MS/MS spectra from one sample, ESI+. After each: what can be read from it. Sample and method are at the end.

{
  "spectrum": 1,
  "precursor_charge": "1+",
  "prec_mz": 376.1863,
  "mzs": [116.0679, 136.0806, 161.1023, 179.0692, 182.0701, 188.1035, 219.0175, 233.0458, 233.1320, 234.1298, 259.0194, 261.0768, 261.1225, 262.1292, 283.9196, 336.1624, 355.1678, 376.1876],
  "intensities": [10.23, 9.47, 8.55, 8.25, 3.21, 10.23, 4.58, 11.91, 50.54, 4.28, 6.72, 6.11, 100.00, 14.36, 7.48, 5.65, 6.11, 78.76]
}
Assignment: C19H26N3O5+; most likely C19H25N3O5 as [M+H]+. No structure assigned. Eluted at 113 s.
Candidates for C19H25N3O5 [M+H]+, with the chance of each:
- Pro-Tyr-Pro, O=C(NC(Cc1ccc(O)cc1)C(=O)N1CCCC1C(=O)O)C1CCCN1 (0.10)
- none of these (0.90)
Peaks:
- 179.0692 = C10H11O3+ (loss of C9H15N3O2)
- 233.0458 = C12H9O5+ (loss of C7H17N3)
- 233.1320 = C18H17+ (loss of CH9N3O5)
- 261.0768 = C14H13O5+ (loss of C5H13N3)
- 261.1225 = C14H17N2O3+ (loss of C5H9NO2)
- 376.1876 = C19H26N3O5+ (precursor)

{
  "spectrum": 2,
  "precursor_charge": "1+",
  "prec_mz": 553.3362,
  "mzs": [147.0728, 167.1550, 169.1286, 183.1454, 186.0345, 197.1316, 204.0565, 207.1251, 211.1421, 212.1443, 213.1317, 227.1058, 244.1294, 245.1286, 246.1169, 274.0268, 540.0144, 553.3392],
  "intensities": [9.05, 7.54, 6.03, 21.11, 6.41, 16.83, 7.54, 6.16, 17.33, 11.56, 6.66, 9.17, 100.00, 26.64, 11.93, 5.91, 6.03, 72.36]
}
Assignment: C26H45N6O7+; most likely C26H44N6O7 as [M+H]+. No structure assigned. Eluted at 145 s.
Candidates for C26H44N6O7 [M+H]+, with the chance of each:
- CC(C)CC(N)C(=O)N1CCCC1C(=O)NC(C(=O)N1CCCC1C(=O)NC(CCC(N)=O)C(=O)O)C(C)C (0.53)
- CCC(C)C(N)C(=O)N1CCCC1C(=O)NC(C(=O)N1CCCC1C(=O)NC(CCC(N)=O)C(=O)O)C(C)C (in silico) (0.07)
- none of these (0.40)
Peaks:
- 167.1550 = C10H19N2+
- 197.1316 = C15H17+
- 211.1421 = C11H19N2O2+
- 212.1443 = C15H18N+
- 227.1058 = C15H15O2+
- 244.1294 = C10H18N3O4+
- 245.1286 = C14H17N2O2+
- 246.1169 = C8H16N5O4+

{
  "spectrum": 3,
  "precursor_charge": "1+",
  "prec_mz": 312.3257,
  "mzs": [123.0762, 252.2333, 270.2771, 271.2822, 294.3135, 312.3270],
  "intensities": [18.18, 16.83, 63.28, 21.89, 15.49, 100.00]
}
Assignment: Composition C20H42NO+; not identified further. Eluted at 532 s.
Candidates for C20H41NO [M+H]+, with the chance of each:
- N-propan-2-ylheptadecanamide, CCCCCCCCCCCCCCCCC(=O)NC(C)C (0.07)
- N-propylheptadecanamide, CCCCCCCCCCCCCCCCC(=O)NCCC (0.04)
- none of these (0.89)
Peaks:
- 270.2771 = C17H36NO+ (loss of C3H6)
- 294.3135 = C20H40N+ (loss of H2O)
- 312.3270 = C20H42NO+ (precursor)

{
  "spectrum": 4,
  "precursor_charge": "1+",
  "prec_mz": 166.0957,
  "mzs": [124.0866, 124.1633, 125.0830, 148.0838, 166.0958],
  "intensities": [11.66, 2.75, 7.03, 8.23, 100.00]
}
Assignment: C8H12N3O+; most likely C8H11N3O as [M+H]+. No structure assigned. Eluted at 550 s.
Candidates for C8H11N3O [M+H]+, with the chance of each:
- N-(4,6-dimethylpyrimidin-2-yl)acetamide, CC(=O)Nc1nc(C)cc(C)n1 (0.19)
- N-(2,4-diaminophenyl)acetamide, CC(=O)Nc1ccc(N)cc1N (0.05)
- none of these (0.76)
Peaks:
- 124.0866 = C6H10N3+ (loss of C2H2O)
- 166.0958 = C8H12N3O+ (precursor)

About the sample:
Organism or sample type: Staphylococcus aureus
Mass spectrometer: maXis
Clinical group: atopic dermatitis
Material: bacterial isolate extract
Extract: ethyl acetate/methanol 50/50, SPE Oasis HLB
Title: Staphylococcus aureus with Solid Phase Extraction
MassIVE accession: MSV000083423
